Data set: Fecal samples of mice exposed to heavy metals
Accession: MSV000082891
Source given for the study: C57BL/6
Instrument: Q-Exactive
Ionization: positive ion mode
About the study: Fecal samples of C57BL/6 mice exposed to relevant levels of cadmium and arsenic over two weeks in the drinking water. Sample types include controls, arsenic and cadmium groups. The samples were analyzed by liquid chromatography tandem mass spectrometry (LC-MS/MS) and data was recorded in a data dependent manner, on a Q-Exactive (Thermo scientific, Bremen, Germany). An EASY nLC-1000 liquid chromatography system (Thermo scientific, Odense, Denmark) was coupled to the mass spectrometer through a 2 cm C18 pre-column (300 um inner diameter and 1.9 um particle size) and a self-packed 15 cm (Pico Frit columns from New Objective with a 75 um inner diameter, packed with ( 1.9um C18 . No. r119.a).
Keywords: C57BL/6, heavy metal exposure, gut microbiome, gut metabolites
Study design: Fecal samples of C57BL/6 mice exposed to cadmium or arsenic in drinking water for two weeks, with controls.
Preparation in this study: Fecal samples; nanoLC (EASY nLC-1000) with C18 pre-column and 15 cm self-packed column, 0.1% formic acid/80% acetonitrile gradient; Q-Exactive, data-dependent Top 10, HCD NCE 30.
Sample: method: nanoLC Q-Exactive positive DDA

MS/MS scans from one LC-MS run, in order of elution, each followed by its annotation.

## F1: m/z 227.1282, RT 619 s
strong (>30%): 109.0654 [C7H9O+] 123.0809 [C8H11O+] 169.0864 [C9H13O3+ loss of C3H6O] 121.1017 [C9H13+] 149.0966 [C10H13O+ loss of C2H6O3]
medium (5-30%): 191.1074 [C12H15O2+ loss of 2 H2O] 111.0447 [C6H7O2+] 97.0655 [C6H9O+] 163.1122 [C11H15O+ loss of CH2O2 + H2O] 107.0862 [C8H11+] 151.0759 [C9H11O2+ loss of C3H8O2] 135.0808 [C9H11O+ loss of C3H8O3] 113.0603 [C6H9O2+] 81.0707 [C6H9+] 167.1071 [C10H15O2+ loss of C2H4O2] 209.1180 [C12H17O3+ loss of H2O] 93.0705 [C7H9+] 95.0862 [C7H11+]
Annotation?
Ion C12H19O4+, likely [M+H]+ of C12H18O4; structure open. (p = 0.85)

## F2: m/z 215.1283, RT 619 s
strong (>30%): 139.0757 [C8H11O2+ loss of C3H8O2]
medium (5-30%): 97.0655 [C6H9O+] 137.0601 [C8H9O2+ loss of C3H10O2] 123.0810 [C8H11O+ loss of C3H8O3] 109.0654 [C7H9O+] 180.0688 137.0964 [C9H13O+ loss of C2H6O3] 95.0862 [C7H11+] 179.1071 [C11H15O2+ loss of 2 H2O] 109.1017 [C8H13+] 155.1070 [C9H15O2+ loss of C2H4O2] 155.0709 [C8H11O3+ loss of C3H8O] 93.0706 [C7H9+] 197.1179 [C11H17O3+ loss of H2O] 151.0757 [C9H11O2+ loss of C2H8O2] 127.1122 [C8H15O+ loss of C3H4O3]
weak (<5%): 141.0914 [C8H13O2+ loss of C3H6O2] 81.0707 [C6H9+]
Identity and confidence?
Ion formula C11H19O4+; adduct and structure open. This ion alone may not settle the call. (p = 0.97)

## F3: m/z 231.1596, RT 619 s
strong (>30%): 115.0759 [C6H11O2+] 97.0655 [C6H9O+] 155.1071 [C9H15O2+ loss of C3H8O2]
medium (5-30%): 95.0862 [C7H11+] 109.1018 [C8H13+] 137.0965 [C9H13O+ loss of C3H10O3]
weak (<5%): 121.1017 [C9H13+] 139.0757 101.0604 123.0809
Best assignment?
Ion C12H23O4+, likely [M+H]+ of C12H22O4; structure open. (p = 0.92)
